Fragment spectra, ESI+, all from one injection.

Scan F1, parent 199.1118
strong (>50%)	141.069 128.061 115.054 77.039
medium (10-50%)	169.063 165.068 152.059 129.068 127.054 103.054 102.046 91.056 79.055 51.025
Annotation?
Composition C14H15O+; not identified further. Estimated probability 0.99. Retention 403 s.
Peak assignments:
m/z 169.063 C12H9O+ loss of C2H6
m/z 141.069 C11H9+ loss of C3H6O
m/z 127.054 C10H7+ loss of C4H8O
m/z 115.054 C9H7+ loss of C5H8O
m/z 103.054 C8H7+ loss of C6H8O
m/z 91.056 C7H7+
m/z 79.055 C6H7+
m/z 77.039 C6H5+

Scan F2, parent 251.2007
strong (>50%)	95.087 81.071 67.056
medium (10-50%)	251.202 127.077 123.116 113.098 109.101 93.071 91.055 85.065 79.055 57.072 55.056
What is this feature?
Composition C16H27O2+; not identified further. Likely class: Fatty Acyls. Estimated probability 1.00. Retention 403 s.
Peak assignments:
m/z 251.202 precursor
m/z 127.077 C7H11O2+
m/z 123.116 C9H15+
m/z 109.101 C8H13+
m/z 95.087 C7H11+
m/z 93.071 C7H9+
m/z 91.055 C7H7+
m/z 85.065 C5H9O+
m/z 81.071 C6H9+
m/z 79.055 C6H7+
m/z 67.056 C5H7+

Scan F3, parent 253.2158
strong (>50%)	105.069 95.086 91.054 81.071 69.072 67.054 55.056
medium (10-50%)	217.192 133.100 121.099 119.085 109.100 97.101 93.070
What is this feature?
Composition C16H29O2+; not identified further. Likely class: Fatty Acyls. Estimated probability 1.00. Retention 405 s.
Peak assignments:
m/z 133.100 C10H13+
m/z 119.085 C9H11+
m/z 109.100 C8H13+
m/z 105.069 C8H9+
m/z 97.101 C7H13+
m/z 95.086 C7H11+
m/z 93.070 C7H9+
m/z 91.054 C7H7+
m/z 81.071 C6H9+
m/z 67.054 C5H7+
m/z 55.056 C4H7+

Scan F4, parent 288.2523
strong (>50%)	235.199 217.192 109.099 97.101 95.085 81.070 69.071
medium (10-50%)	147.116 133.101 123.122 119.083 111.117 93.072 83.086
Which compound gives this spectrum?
Composition C16H34NO3+; not identified further. Estimated probability 0.98. Retention 405 s.
Peak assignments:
m/z 147.116 C11H15+
m/z 133.101 C10H13+
m/z 111.117 C8H15+
m/z 97.101 C7H13+
m/z 95.085 C7H11+
m/z 83.086 C6H11+
m/z 81.070 C6H9+
m/z 69.071 C5H9+

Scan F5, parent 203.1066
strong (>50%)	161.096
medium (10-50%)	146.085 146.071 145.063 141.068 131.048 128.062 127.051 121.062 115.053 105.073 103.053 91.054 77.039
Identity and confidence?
Composition C13H15O2+; not identified further. Another ion of the same compound would help confirm this. Estimated probability 0.98. Retention 407 s.
Peak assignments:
m/z 161.096 C11H13O+ loss of C2H2O
m/z 145.063 C10H9O+ loss of C3H6O
m/z 131.048 C9H7O+ loss of C4H8O
m/z 103.053 C8H7+
m/z 91.054 C7H7+
m/z 77.039 C6H5+

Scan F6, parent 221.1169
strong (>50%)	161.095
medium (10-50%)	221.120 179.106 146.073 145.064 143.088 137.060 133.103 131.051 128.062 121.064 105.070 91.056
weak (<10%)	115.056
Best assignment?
Composition C13H17O3+; not identified further. Estimated probability 1.00. Retention 407 s.
Peak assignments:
m/z 179.106 C11H15O2+ loss of C2H2O
m/z 161.095 C11H13O+ loss of C2H4O2
m/z 145.064 C10H9O+ loss of C3H8O2
m/z 137.060 C8H9O2+ loss of C5H8O
m/z 121.064 C8H9O+
m/z 115.056 C9H7+
m/z 105.070 C8H9+

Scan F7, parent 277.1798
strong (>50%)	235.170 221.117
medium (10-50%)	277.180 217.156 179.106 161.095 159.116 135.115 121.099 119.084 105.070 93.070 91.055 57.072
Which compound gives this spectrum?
Composition C17H25O3+; not identified further. Estimated probability 0.98. Retention 407 s.
Chance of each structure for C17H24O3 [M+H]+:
Onchidal, C=C1CCCC(C)(C)C1CC=C(C=O)C=COC(C)=O, p=27%
(3-formyl-7,11-dimethyldodeca-1,3,6,10-tetraenyl) acetate, CC(=O)OC=CC(C=O)=CCC=C(C)CCC=C(C)C, p=4%
other, p=69%
Peak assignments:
m/z 277.180 precursor
m/z 235.170 C15H23O2+ loss of C2H2O
m/z 221.117 C13H17O3+ loss of C4H8
m/z 179.106 C11H15O2+ loss of C6H10O
m/z 161.095 C11H13O+
m/z 159.116 C12H15+
m/z 105.070 C8H9+
m/z 93.070 C7H9+
m/z 91.055 C7H7+

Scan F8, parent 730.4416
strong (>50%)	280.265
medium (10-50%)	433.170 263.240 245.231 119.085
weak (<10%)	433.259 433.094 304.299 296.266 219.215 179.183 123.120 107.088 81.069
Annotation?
Unknown. Retention 410 s.

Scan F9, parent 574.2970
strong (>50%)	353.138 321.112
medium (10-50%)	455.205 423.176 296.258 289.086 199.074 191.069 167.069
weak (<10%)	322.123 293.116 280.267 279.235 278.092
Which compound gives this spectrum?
Likely formula C31H40O9 ([M+NH4]+, ion C31H44NO9+). Likely class: 2-arylbenzofuran flavonoids. Estimated probability 0.97. Retention 413 s.
Chance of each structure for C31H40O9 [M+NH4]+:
COc1cc(C2Oc3c(OC)cc(C=CCOC(=O)CC(C)C)cc3C2COC(=O)CC(C)C)cc(OC)c1O (in silico), p=16%
COc1cc(C2Oc3cc(C=CCOC(=O)CC(C)C)cc(C)c3OC2COC(=O)CC(C)C)cc(OC)c1O, p=3%
other, p=81%
Peak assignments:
m/z 455.205 C26H31O7+
m/z 353.138 C21H21O5+
m/z 296.258 C18H34NO2+
m/z 293.116 C19H17O3+
m/z 289.086 C19H13O3+
m/z 199.074 C13H11O2+
m/z 191.069 C11H11O3+
m/z 167.069 C9H11O3+

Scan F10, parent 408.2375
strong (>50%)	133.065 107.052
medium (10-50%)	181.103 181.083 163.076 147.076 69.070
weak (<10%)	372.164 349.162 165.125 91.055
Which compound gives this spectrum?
Likely formula C22H30O6 ([M+NH4]+, ion C22H34NO6+). Estimated probability 0.93. Retention 415 s.
Chance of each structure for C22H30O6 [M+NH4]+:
COc1cc(CCC(O)CC(O)CCc2ccc(O)cc2)cc(OC)c1OC (in silico), p=16%
other, p=84%
Peak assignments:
m/z 349.162 C19H25O6+ loss of C3H9N
m/z 181.103 C14H13+
m/z 163.076 C10H11O2+
m/z 133.065 C9H9O+
m/z 91.055 C7H7+
m/z 69.070 C5H9+

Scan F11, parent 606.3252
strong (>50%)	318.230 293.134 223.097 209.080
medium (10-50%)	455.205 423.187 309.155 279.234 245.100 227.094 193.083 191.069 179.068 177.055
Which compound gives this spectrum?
Composition C32H48NO10+; not identified further. Estimated probability 0.95. Retention 418 s.
Peak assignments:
m/z 318.230 C16H32NO5+
m/z 309.155 C13H25O8+
m/z 293.134 C23H17+
m/z 279.234 C18H31O2+
m/z 245.100 C11H17O6+
m/z 223.097 C12H15O4+
m/z 209.080 C11H13O4+
m/z 191.069 C11H11O3+
m/z 177.055 C10H9O3+

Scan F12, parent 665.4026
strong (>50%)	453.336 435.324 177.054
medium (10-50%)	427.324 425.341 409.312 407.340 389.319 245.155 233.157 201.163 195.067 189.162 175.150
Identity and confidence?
Likely formula C40H56O8 ([M+H]+, ion C40H57O8+). Likely class: Prenol lipids. Estimated probability 0.95. Retention 418 s.
Chance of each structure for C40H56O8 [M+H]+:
3-O-trans-Feruloyleuscaphic acid, COc1cc(C=CC(=O)OC2C(O)CC3(C)C(CCC4(C)C3CC=C3C5C(C(=O)O)(CCC(C)C5(C)O)CCC34C)C2(C)C)ccc1O, p=8%
COc1cc(C=CC(=O)OCC2(C)C(O)CCC3(C)C2CCC2(C)C3CC=C3C4C(C(=O)O)(CCC(C)C4(C)O)CCC32C)ccc1O, p=4%
other, p=88%
Peak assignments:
m/z 453.336 C30H45O3+
m/z 435.324 C30H43O2+
m/z 427.324 C28H43O3+
m/z 425.341 C29H45O2+
m/z 409.312 C28H41O2+
m/z 407.340 C22H47O6+
m/z 389.319 C29H41+
m/z 245.155 C16H21O2+
m/z 201.163 C15H21+
m/z 195.067 C10H11O4+
m/z 177.054 C10H9O3+
m/z 175.150 C13H19+

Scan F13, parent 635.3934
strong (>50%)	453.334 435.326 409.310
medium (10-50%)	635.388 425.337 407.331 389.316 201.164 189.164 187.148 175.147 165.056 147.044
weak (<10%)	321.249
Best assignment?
Likely formula C39H54O7 ([M+H]+, ion C39H55O7+). Likely class: Prenol lipids. Estimated probability 0.93. Retention 420 s.
Peak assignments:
m/z 635.388 precursor
m/z 453.334 C30H45O3+
m/z 435.326 C30H43O2+
m/z 409.310 C28H41O2+
m/z 407.331 C29H43O+
m/z 201.164 C15H21+
m/z 189.164 C14H21+
m/z 187.148 C14H19+
m/z 175.147 C13H19+
m/z 165.056 C9H9O3+
m/z 147.044 C9H7O2+

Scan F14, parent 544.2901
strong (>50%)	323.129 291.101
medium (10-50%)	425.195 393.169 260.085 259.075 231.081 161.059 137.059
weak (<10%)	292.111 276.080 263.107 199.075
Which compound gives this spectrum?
Likely formula C30H38O8 ([M+NH4]+, ion C30H42NO8+). Likely class: 2-arylbenzofuran flavonoids. Estimated probability 0.99. Retention 422 s.
Chance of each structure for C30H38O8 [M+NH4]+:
COc1cc(C2Oc3c(OC)cc(C=CCOC(=O)CC(C)C)cc3C2COC(=O)CC(C)C)ccc1O, p=49%
other, p=51%
Peak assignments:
m/z 425.195 C25H29O6+
m/z 323.129 C20H19O4+
m/z 292.111 C22H14N+
m/z 291.101 C19H15O3+
m/z 263.107 C18H15O2+
m/z 259.075 C18H11O2+
m/z 231.081 C17H11O+
m/z 199.075 C13H11O2+
m/z 161.059 C10H9O2+
m/z 137.059 C8H9O2+

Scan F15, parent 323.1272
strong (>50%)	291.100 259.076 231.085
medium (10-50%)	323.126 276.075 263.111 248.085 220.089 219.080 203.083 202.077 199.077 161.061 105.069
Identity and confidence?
Composition C20H19O4+; not identified further. Estimated probability 1.00. Retention 423 s.
Peak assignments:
m/z 323.126 precursor
m/z 291.100 C19H15O3+ loss of CH4O
m/z 259.076 C18H11O2+ loss of C2H8O2
m/z 219.080 C16H11O+
m/z 199.077 C13H11O2+
m/z 161.061 C10H9O2+
m/z 105.069 C8H9+

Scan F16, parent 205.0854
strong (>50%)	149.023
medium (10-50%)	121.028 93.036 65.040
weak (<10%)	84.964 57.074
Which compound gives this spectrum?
Composition C12H13O3+; not identified further. Likely class: Benzene and substituted derivatives. Estimated probability 1.00. Retention 423 s.
Peak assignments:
m/z 149.023 C8H5O3+ loss of C4H8
m/z 121.028 C7H5O2+ loss of C5H8O
m/z 65.040 C5H5+

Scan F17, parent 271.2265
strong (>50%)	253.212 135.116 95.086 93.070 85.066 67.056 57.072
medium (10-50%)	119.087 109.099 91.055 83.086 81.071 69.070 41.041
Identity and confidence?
Likely formula C16H30O3 ([M+H]+, ion C16H31O3+). Likely class: Fatty Acyls. Estimated probability 0.93. Retention 425 s.
Peak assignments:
m/z 135.116 C10H15+
m/z 119.087 C9H11+
m/z 95.086 C7H11+
m/z 93.070 C7H9+
m/z 91.055 C7H7+
m/z 85.066 C5H9O+
m/z 83.086 C6H11+
m/z 81.071 C6H9+
m/z 69.070 C5H9+
m/z 67.056 C5H7+

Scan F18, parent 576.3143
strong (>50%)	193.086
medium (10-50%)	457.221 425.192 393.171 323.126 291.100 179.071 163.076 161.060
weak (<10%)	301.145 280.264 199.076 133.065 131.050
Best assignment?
Likely formula C31H42O9 ([M+NH4]+, ion C31H46NO9+). Estimated probability 0.99. Retention 425 s.
Chance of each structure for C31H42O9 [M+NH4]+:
COc1cc(C(OC)C(COC(=O)CC(C)C)Oc2ccc(C=CCOC(=O)CC(C)C)cc2OC)ccc1O, p=13%
other, p=87%
Peak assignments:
m/z 457.221 C26H33O7+
m/z 301.145 C18H21O4+
m/z 291.100 C19H15O3+
m/z 280.264 C18H34NO+
m/z 199.076 C13H11O2+
m/z 193.086 C11H13O3+
m/z 179.071 C10H11O3+
m/z 163.076 C10H11O2+
m/z 161.060 C10H9O2+
m/z 133.065 C9H9O+
m/z 131.050 C9H7O+

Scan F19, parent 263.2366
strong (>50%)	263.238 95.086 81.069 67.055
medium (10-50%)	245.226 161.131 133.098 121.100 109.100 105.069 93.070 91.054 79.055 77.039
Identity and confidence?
Composition C18H31O+; not identified further. Likely class: Fatty Acyls. Estimated probability 1.00. Retention 426 s.
Peak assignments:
m/z 263.238 precursor
m/z 245.226 C18H29+ loss of H2O
m/z 161.131 C12H17+
m/z 121.100 C9H13+
m/z 109.100 C8H13+
m/z 105.069 C8H9+
m/z 95.086 C7H11+
m/z 93.070 C7H9+
m/z 91.054 C7H7+
m/z 81.069 C6H9+
m/z 79.055 C6H7+
m/z 77.039 C6H5+
m/z 67.055 C5H7+

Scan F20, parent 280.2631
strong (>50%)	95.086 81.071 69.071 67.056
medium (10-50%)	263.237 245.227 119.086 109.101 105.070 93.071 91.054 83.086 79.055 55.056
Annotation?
Composition C18H34NO+; not identified further. Likely class: Fatty Acyls. Estimated probability 1.00. Retention 426 s.
Peak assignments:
m/z 263.237 C18H31O+ loss of NH3
m/z 245.227 C18H29+ loss of H2O + NH3
m/z 119.086 C9H11+
m/z 109.101 C8H13+
m/z 105.070 C8H9+
m/z 95.086 C7H11+
m/z 93.071 C7H9+
m/z 91.054 C7H7+
m/z 83.086 C6H11+
m/z 81.071 C6H9+
m/z 79.055 C6H7+
m/z 69.071 C5H9+
m/z 67.056 C5H7+

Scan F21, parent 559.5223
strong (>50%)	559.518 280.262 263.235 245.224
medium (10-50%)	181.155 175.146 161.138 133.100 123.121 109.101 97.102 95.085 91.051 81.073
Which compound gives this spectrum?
Composition C36H67N2O2+; not identified further. Likely class: Fatty Acyls. Estimated probability 0.99. Retention 427 s.
Peak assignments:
m/z 559.518 precursor
m/z 280.262 C18H34NO+
m/z 263.235 C18H31O+
m/z 245.224 C13H29N2O2+
m/z 133.100 C10H13+
m/z 109.101 C8H13+
m/z 97.102 C7H13+
m/z 95.085 C7H11+
m/z 91.051 C2H7N2O2+

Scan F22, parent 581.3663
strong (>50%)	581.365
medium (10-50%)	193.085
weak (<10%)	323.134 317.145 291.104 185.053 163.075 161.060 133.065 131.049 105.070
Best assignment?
Likely formula C30H54O9 ([M+Na]+, ion C30H54NaO9+). Another ion of the same compound would help confirm this. Estimated probability 0.91. Retention 430 s.
Peak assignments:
m/z 581.365 precursor
m/z 163.075 C10H11O2+
m/z 161.060 C10H9O2+
m/z 133.065 C9H9O+
m/z 131.049 C9H7O+
m/z 105.070 C8H9+

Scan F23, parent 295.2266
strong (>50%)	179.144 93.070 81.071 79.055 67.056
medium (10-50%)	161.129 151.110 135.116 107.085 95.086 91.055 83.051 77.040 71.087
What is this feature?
Composition C18H31O3+; not identified further. Estimated probability 1.00. Retention 432 s.
Peak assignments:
m/z 179.144 C12H19O+
m/z 135.116 C10H15+
m/z 107.085 C8H11+
m/z 95.086 C7H11+
m/z 93.070 C7H9+
m/z 91.055 C7H7+
m/z 81.071 C6H9+
m/z 79.055 C6H7+
m/z 77.040 C6H5+
m/z 71.087 C5H11+
m/z 67.056 C5H7+

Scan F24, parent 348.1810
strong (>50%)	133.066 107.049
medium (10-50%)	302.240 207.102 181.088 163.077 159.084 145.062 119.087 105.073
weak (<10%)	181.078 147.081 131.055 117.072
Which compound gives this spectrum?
Composition C19H26NO5+; not identified further. Estimated probability 1.00. Retention 435 s.
Peak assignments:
m/z 207.102 C12H15O3+
m/z 163.077 C10H11O2+
m/z 147.081 C10H11O+
m/z 133.066 C9H9O+
m/z 119.087 C9H11+
m/z 107.049 C7H7O+

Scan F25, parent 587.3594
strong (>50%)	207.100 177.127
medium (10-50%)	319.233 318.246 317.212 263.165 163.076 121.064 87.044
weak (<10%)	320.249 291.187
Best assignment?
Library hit: Cc1cc(CCC(=O)OCCOCCOCCOC(=O)CCc2cc(C)c(O)c(C(C)(C)C)c2)cc(C(C)(C)C)c1O; C34H50O8; [M+H]+. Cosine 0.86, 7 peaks. Retention 437 s.
Peak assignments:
m/z 263.165 C16H23O3+ (piece *CCOC(=O)CCc1cc(C)c(O)c(C(C)(C)C)c1)
m/z 207.100 C12H15O3+
m/z 177.127 C12H17O+ (piece *Cc1cc(C)c(O)c(C(C)(C)C)c1)
m/z 163.076 C10H11O2+
m/z 121.064 C8H9O+
m/z 87.044 C4H7O2+

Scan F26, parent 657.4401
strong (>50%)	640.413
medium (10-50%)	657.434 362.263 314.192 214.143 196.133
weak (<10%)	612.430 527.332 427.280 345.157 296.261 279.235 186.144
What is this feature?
Level 3: C33H57N3O9 | [M+NH4]+ | Enniatin B or isomer | CC(C)C1OC(=O)C(C(C)C)N(C)C(=O)C(C(C)C)OC(=O)C(C(C)C)N(C)C(=O)C(C(C)C)OC(=O)C(C(C)C)N(C)C1=O. Class: Peptidomimetics. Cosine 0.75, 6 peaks. Retention 438 s.
Peak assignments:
m/z 640.413 C33H58N3O9+ loss of NH3
m/z 527.332 C27H47N2O8+
m/z 214.143 C11H20NO3+
m/z 196.133 C11H18NO2+

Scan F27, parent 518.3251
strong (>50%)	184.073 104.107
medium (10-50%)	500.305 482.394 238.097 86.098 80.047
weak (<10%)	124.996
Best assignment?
Lipid: LPC 18:3 (C26H48NO7P, [M+H]+). Retention 438 s.
Peak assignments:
m/z 184.073 C5H15NO4P+
m/z 104.107 C5H14NO+

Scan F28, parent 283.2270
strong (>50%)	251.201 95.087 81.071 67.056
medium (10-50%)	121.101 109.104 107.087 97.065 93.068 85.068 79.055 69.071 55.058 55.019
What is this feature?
Composition C17H31O3+; not identified further. Estimated probability 0.98. Retention 443 s.
Peak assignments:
m/z 251.201 C16H27O2+ loss of CH4O
m/z 121.101 C9H13+
m/z 107.087 C8H11+
m/z 97.065 C6H9O+
m/z 95.087 C7H11+
m/z 93.068 C7H9+
m/z 81.071 C6H9+
m/z 79.055 C6H7+
m/z 69.071 C5H9+
m/z 67.056 C5H7+
m/z 55.019 C3H3O+

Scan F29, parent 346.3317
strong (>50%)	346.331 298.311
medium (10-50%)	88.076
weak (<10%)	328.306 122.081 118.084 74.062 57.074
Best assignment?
Composition C20H44NO3+; not identified further. Likely class: Organonitrogen compounds. Estimated probability 1.00. Retention 443 s.
Chance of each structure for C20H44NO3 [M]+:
CCCCCCCCCCCCCCCC[N+](O)(CCO)CCO (in silico), p=18%
other, p=82%
Peak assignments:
m/z 346.331 precursor
m/z 298.311 C19H40NO+ loss of CH4O2
m/z 122.081 C4H12NO3+
m/z 88.076 C4H10NO+

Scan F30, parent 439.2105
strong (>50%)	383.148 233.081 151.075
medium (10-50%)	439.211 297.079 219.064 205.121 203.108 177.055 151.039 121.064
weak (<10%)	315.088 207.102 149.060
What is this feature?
Likely formula C26H30O6 ([M+H]+, ion C26H31O6+). Estimated probability 0.97. Retention 445 s.
Peak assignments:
m/z 439.211 precursor
m/z 383.148 C22H23O6+ loss of C4H8
m/z 315.088 C17H15O6+
m/z 297.079 C17H13O5+
m/z 233.081 C13H13O4+
m/z 219.064 C12H11O4+
m/z 207.102 C12H15O3+
m/z 205.121 C13H17O2+
m/z 203.108 C13H15O2+
m/z 177.055 C10H9O3+
m/z 151.075 C9H11O2+
m/z 151.039 C8H7O3+
m/z 149.060 C9H9O2+
m/z 121.064 C8H9O+

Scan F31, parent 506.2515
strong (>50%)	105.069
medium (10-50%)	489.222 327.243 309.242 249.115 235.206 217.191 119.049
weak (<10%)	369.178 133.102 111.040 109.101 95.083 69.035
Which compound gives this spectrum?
Composition C30H36NO6+; not identified further. Estimated probability 0.95. Retention 448 s.
Peak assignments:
m/z 235.206 C16H27O+
m/z 133.102 C10H13+
m/z 119.049 C8H7O+
m/z 109.101 C8H13+
m/z 105.069 C8H9+
m/z 69.035 C4H5O+

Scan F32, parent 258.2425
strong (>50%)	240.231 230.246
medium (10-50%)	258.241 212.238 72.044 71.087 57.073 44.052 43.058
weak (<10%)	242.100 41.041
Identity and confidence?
Likely formula C15H31NO2 ([M+H]+, ion C15H32NO2+). Estimated probability 0.91. Retention 451 s.
Chance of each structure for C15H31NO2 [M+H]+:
CCCCCCCCCCCCN(C=O)CCO (in silico), p=20%
other, p=80%
Peak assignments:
m/z 258.241 precursor
m/z 240.231 C15H30NO+ loss of H2O
m/z 230.246 C14H32NO+ loss of CO
m/z 212.238 C14H30N+ loss of CH2O2
m/z 72.044 C3H6NO+

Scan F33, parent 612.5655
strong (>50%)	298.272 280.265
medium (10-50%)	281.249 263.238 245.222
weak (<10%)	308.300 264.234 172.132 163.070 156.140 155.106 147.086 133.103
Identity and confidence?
Composition C36H74N3O4+; not identified further. Another ion of the same compound would help confirm this. Estimated probability 0.90. Retention 453 s.
Peak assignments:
m/z 298.272 C18H36NO2+
m/z 281.249 C18H33O2+
m/z 280.265 C18H34NO+
m/z 264.234 C17H30NO+
m/z 263.238 C18H31O+
m/z 245.222 C13H29N2O2+
m/z 172.132 C9H18NO2+
m/z 163.070 C5H11N2O4+
m/z 156.140 C9H18NO+
m/z 133.103 C10H13+

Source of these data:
Source given for the study: unidentified soil organisms
Acquired on: TripleTOF 5600
Material: soil
Method: positive mode, TripleTOF 5600
Data set: Nitrogen deposition soil samples
